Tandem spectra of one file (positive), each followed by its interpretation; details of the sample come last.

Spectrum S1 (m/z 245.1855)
245.1852: 100 = C12H25N2O3+ precursor
229.1622: 6
228.1588: 70 = C12H22NO3+ (loss of NH3)
227.1750: 12 = C12H23N2O2+ (loss of H2O)
132.1015: 17 = C6H14NO2+ (loss of C6H11NO)
114.0909: 21 = C6H12NO+ (loss of C6H13NO2)
Annotation?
Composition C12H25N2O3+; not identified further. Confidence 1.00. tR 0.6 min.

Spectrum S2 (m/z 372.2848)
372.2849: 100 = C19H38N3O4+ precursor
356.2617: 4
355.2580: 17 = C19H35N2O4+ (loss of NH3)
354.2744: 4 = C19H36N3O3+ (loss of H2O)
260.2045: 4
259.2011: 30 = C13H27N2O3+ (loss of C6H11NO)
242.1747: 15 = C13H24NO3+ (loss of C6H14N2O)
227.1749: 6 = C12H23N2O2+ (loss of C7H15NO2)
146.1173: 4 = C7H16NO2+
114.0910: 5 = C6H12NO+
Identity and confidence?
Likely formula C19H37N3O4 ([M+H]+, ion C19H38N3O4+). Confidence 0.99. tR 0.7 min.
Possible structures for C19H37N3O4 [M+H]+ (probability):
  COC(=O)CCCCCNC(=O)CCCCCNC(=O)CCCCCN (in silico) 0.21
  none of these 0.79

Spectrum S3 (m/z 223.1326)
223.1315: 82 = C13H19O3+ precursor
205.1404: 7
205.1213: 9 = C13H17O2+ (loss of H2O)
205.0844: 7
191.1168: 11
164.9195: 11
163.0741: 10 = C10H11O2+ (loss of C3H8O)
149.0956: 52 = C10H13O+ (loss of C3H6O2)
123.0800: 100 = C8H11O+ (loss of C5H8O2)
101.0593: 53 = C5H9O2+ (loss of C8H10O)
Which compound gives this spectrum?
Likely formula C13H18O3 ([M+H]+, ion C13H19O3+). Confidence 0.92. tR 0.8 min.

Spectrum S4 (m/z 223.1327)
223.1310: 76 = C13H19O3+ precursor
205.1213: 25 = C13H17O2+ (loss of H2O)
205.0977: 22
191.1174: 19
177.0903: 19 = C11H13O2+ (loss of C2H6O)
177.0538: 24
163.0753: 26 = C10H11O2+ (loss of C3H8O)
149.0955: 81 = C10H13O+ (loss of C3H6O2)
123.0798: 100 = C8H11O+ (loss of C5H8O2)
101.0592: 42 = C5H9O2+ (loss of C8H10O)
What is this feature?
Composition C13H19O3+; not identified further. Confidence 1.00. tR 0.8 min.

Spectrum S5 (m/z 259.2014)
259.2012: 100 = C13H27N2O3+ precursor
243.1781: 6
242.1748: 83 = C13H24NO3+ (loss of NH3)
241.1910: 3
227.1752: 6 = C12H23N2O2+ (loss of CH4O)
146.1173: 31 = C7H16NO2+ (loss of C6H11NO)
129.0908: 5 = C7H13O2+ (loss of C6H14N2O)
114.0911: 18 = C6H12NO+ (loss of C7H15NO2)
Best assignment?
Likely formula C13H26N2O3 ([M+H]+, ion C13H27N2O3+). Class: Fatty Acyls. Confidence 1.00. tR 0.8 min.
Possible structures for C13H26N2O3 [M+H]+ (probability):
  methyl 6-(6-aminohexanoylamino)hexanoate, COC(=O)CCCCCNC(=O)CCCCCN (in silico) 0.21
  none of these 0.79

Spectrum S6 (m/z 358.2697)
358.2687: 100 = C18H36N3O4+ precursor
341.2419: 15 = C18H33N2O4+ (loss of NH3)
340.2585: 6 = C18H34N3O3+ (loss of H2O)
322.2480: 3 = C18H32N3O2+ (loss of 2 H2O)
246.1886: 1
245.1853: 21 = C12H25N2O3+ (loss of C6H11NO)
228.1589: 8 = C12H22NO3+ (loss of C6H14N2O)
227.1748: 5 = C12H23N2O2+ (loss of C6H13NO2)
209.1641: 2 = C12H21N2O+ (loss of C6H15NO3)
114.0909: 3 = C6H12NO+
Identity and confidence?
Composition C18H36N3O4+; not identified further. Confidence 1.00. tR 0.8 min.

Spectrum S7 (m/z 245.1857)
245.1852: 100 = C12H25N2O3+ precursor
228.1589: 67 = C12H22NO3+ (loss of NH3)
227.1749: 11 = C12H23N2O2+ (loss of H2O)
132.1015: 14 = C6H14NO2+ (loss of C6H11NO)
114.0909: 17 = C6H12NO+ (loss of C6H13NO2)
What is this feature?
Composition C12H25N2O3+; not identified further. Class: Fatty Acyls. Confidence 1.00. tR 0.9 min.

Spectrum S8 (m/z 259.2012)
259.2011: 100 = C13H27N2O3+ precursor
243.1781: 8
242.1747: 82 = C13H24NO3+ (loss of NH3)
241.1909: 3
227.1752: 6 = C12H23N2O2+ (loss of CH4O)
146.1173: 31 = C7H16NO2+ (loss of C6H11NO)
129.0908: 5 = C7H13O2+ (loss of C6H14N2O)
114.0910: 18 = C6H12NO+ (loss of C7H15NO2)
Annotation?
Composition C13H27N2O3+; not identified further. Confidence 1.00. tR 0.9 min.

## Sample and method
Source given for the study: environmental samples
Instrument: Q Exactive
Study design: Deep (>500 m) Pacific Ocean seawater samples from several sites were analysed for refractory dissolved organic matter by untargeted mass spectrometry. The design is descriptive across sampling sites, with blanks and standards as controls.
Sample metadata: material: deep seawater dissolved organic matter; setting: GOSHIP cruise, Pacific, deep water (>500 m)
Project: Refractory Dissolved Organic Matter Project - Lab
